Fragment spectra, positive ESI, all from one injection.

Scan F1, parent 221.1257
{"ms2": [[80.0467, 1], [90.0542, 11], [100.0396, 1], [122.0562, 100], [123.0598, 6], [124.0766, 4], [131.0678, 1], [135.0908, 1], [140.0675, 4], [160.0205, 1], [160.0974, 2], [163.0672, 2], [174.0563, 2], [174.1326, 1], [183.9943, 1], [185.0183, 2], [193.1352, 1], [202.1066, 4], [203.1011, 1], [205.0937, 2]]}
Composition C10H18N2NaO2+; not identified further. Retention 0.6 min.
Peak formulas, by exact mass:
- 90.0542 = C3H8NO2+
- 122.0562 = C5H9NNaO+ loss of C5H9NO

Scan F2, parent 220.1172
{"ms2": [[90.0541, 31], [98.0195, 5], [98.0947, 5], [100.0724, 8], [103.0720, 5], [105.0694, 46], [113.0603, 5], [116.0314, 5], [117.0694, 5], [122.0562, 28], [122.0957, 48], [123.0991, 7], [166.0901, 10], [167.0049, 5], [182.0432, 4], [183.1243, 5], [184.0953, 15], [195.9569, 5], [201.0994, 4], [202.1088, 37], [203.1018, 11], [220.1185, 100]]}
Composition C9H18NO5+; not identified further. Retention 0.6 min.
Peak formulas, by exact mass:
- 90.0541 = C3H8NO2+
- 105.0694 = C8H9+
- 113.0603 = C6H9O2+
- 122.0957 = C8H12N+ loss of CH6O5
- 184.0953 = C9H14NO3+ loss of 2 H2O
- 220.1185 = C9H18NO5+ (precursor)
Structure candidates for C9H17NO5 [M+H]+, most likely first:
- pantothenic acid, CC(C)(CO)C(O)C(=O)NCCC(=O)O: 0.36
- Hyacinthacine c4, CC1C(O)C(O)C2C(O)C(O)C(CO)N12: 0.13
- none of these: 0.51

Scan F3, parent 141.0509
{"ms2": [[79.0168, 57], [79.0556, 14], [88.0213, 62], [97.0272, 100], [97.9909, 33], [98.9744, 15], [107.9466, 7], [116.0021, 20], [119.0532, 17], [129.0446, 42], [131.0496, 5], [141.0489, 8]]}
Unknown. Retention 0.8 min.

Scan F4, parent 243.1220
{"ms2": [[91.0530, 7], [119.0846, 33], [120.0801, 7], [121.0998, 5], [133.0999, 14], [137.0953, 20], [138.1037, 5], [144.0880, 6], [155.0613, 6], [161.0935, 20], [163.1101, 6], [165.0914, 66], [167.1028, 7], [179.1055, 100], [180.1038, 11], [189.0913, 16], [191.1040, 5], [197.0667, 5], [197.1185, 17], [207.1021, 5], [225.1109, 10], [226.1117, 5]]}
Ion C12H19O5+, likely [M+H]+ of C12H18O5; structure open. Retention 2.5 min.
Peak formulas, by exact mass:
- 91.0530 = C7H7+
- 119.0846 = C9H11+
- 121.0998 = C9H13+
- 133.0999 = C10H13+
- 137.0953 = C9H13O+
- 163.1101 = C11H15O+ loss of CH4O4
- 165.0914 = C10H13O2+ loss of C2H6O3
- 179.1055 = C11H15O2+ loss of CH2O2 + H2O
- 189.0913 = C12H13O2+ loss of 3 H2O
- 207.1021 = C12H15O3+ loss of 2 H2O
- 225.1109 = C12H17O4+ loss of H2O
Structure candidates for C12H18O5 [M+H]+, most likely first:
- O=C(O)CCC12CCCCC1(O)OC(=O)CC2: 0.10
- O=C(O)CCC1(CCC(=O)O)CCCCC1=O: 0.09
- O=C(O)CCCCC1C(=O)CCC1CC(=O)O (in silico): 0.07
- CC1CCC(CC(=O)O)C(CCC(=O)O)C1=O: 0.05
- 3-[3-(2-carboxyethyl)-2-oxocyclohexyl]propanoic acid, O=C(O)CCC1CCCC(CCC(=O)O)C1=O: 0.04
- none of these: 0.65

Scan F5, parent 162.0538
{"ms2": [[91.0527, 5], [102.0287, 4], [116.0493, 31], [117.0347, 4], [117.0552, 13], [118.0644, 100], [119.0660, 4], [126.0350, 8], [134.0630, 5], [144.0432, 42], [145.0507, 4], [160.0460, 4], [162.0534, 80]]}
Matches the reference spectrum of Indole-3-carboxylic acid. Formula C9H7NO2, ion [M+H]+, structure O=C(O)c1c[nH]c2ccccc12. Retention 2.6 min.
Peak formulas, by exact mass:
- 116.0493 = C8H6N+ loss of CH2O2
- 118.0644 = C8H8N+ loss of CO2
- 144.0432 = C9H6NO+ loss of H2O

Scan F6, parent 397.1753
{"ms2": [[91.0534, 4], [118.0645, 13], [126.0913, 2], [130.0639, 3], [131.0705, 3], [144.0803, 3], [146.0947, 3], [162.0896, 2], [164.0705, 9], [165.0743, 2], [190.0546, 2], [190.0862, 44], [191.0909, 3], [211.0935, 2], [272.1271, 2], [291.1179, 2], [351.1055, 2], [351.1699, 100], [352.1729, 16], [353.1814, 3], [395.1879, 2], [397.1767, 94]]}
[M+H]+ of C22H24N2O5. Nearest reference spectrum Benazeprilat, c1ccc2c(c1)N(CC(=O)O)C(=O)C(NC(CCc1ccccc1)C(=O)O)CC2; the fit is partial, so an isomer is as likely. Retention 2.7 min.
Peak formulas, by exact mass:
- 91.0534 = C7H7+
- 118.0645 = C8H8N+
- 130.0639 = C9H8N+
- 131.0705 = C6H11O3+
- 144.0803 = C10H10N+
- 164.0705 = C9H10NO2+
- 190.0862 = C11H12NO2+
- 351.1699 = C21H23N2O3+ loss of CH2O2
- 397.1767 = C22H25N2O5+ (precursor)

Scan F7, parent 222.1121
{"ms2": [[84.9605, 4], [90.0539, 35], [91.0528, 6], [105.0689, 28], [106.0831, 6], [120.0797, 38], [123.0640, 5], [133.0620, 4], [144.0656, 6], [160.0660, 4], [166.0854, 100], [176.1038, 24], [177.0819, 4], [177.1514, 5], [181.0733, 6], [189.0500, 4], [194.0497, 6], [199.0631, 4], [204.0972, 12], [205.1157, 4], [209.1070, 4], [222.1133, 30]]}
Ion C12H16NO3+, likely [M+H]+ of C12H15NO3; structure open. Retention 2.7 min.
Peak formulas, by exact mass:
- 90.0539 = C3H8NO2+
- 91.0528 = C7H7+
- 105.0689 = C8H9+
- 120.0797 = C8H10N+
- 144.0656 = C6H10NO3+ loss of C6H6
- 166.0854 = C9H12NO2+ loss of C3H4O
- 222.1133 = C12H16NO3+ (precursor)

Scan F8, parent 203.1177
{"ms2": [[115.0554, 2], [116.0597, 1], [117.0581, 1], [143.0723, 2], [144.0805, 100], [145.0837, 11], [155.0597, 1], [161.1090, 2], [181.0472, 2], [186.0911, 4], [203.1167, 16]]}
C12H14N2O, seen as [M+H]+; assigned to N-Acetyltryptamine, CC(=O)NCCc1c[nH]c2ccccc12. Retention 2.7 min.
Peak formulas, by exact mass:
- 144.0805 = C10H10N+ from *CCc1c[nH]c2ccccc12
- 203.1167 = C12H15N2O+ (precursor)
Structure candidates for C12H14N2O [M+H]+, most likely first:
- N-Acetyltryptamine, CC(=O)NCCc1c[nH]c2ccccc12: 0.92
- none of these: 0.08

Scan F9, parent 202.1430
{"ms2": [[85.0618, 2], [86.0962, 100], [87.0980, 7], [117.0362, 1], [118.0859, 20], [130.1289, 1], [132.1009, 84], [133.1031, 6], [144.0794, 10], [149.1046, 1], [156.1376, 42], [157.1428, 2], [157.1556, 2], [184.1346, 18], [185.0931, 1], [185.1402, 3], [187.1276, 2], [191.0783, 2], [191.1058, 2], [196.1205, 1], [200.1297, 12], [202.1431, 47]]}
Ion C10H20NO3+, likely [M+H]+ of C10H19NO3; structure open. Retention 2.8 min.
Peak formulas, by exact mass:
- 86.0962 = C5H12N+
- 118.0859 = C5H12NO2+ loss of C5H8O
- 132.1009 = C6H14NO2+ loss of C4H6O
- 156.1376 = C9H18NO+ loss of CH2O2
- 202.1431 = C10H20NO3+ (precursor)

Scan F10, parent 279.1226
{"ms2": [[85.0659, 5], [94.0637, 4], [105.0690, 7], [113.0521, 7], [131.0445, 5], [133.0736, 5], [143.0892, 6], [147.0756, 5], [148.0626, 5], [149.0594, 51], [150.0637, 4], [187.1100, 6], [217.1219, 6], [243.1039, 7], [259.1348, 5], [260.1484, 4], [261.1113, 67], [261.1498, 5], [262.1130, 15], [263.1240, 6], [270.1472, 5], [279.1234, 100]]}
Composition C15H19O5+; not identified further. Retention 2.9 min.
Peak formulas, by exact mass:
- 105.0690 = C8H9+
- 149.0594 = C9H9O2+
- 187.1100 = C13H15O+ loss of C2H4O4
- 217.1219 = C14H17O2+ loss of CH2O3
- 261.1113 = C15H17O4+ loss of H2O
- 279.1234 = C15H19O5+ (precursor)

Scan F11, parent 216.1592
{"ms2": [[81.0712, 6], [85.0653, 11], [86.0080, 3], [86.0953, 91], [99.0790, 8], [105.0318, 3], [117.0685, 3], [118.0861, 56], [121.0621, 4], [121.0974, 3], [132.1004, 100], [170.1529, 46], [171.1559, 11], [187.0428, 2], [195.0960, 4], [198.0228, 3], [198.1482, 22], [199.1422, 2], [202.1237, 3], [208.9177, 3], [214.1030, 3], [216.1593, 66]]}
Ion C11H22NO3+, likely [M+H]+ of C11H21NO3; structure open. Retention 3.0 min.
Peak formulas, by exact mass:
- 85.0653 = C5H9O+
- 86.0953 = C5H12N+
- 99.0790 = C6H11O+
- 118.0861 = C5H12NO2+ loss of C6H10O
- 132.1004 = C6H14NO2+ loss of C5H8O
- 170.1529 = C10H20NO+ loss of CH2O2
- 198.1482 = C11H20NO2+ loss of H2O
- 216.1593 = C11H22NO3+ (precursor)

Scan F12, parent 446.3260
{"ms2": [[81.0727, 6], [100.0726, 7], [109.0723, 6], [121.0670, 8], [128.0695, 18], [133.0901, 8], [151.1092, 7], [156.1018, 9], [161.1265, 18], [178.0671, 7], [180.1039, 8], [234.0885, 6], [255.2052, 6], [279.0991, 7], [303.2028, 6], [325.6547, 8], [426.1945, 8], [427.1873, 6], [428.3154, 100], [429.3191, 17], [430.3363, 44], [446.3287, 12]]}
Composition C27H44NO4+; not identified further. Retention 3.0 min.
Peak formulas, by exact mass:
- 128.0695 = C6H10NO2+
- 156.1018 = C8H14NO2+
- 428.3154 = C27H42NO3+ loss of H2O
- 446.3287 = C27H44NO4+ (precursor)

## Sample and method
Organism or sample type: Homo sapiens
MS platform: maXis
Extract: methanol-water (1:1)
Method: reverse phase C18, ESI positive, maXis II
Clinical group: healthy
Material: feces
Data set: twin study
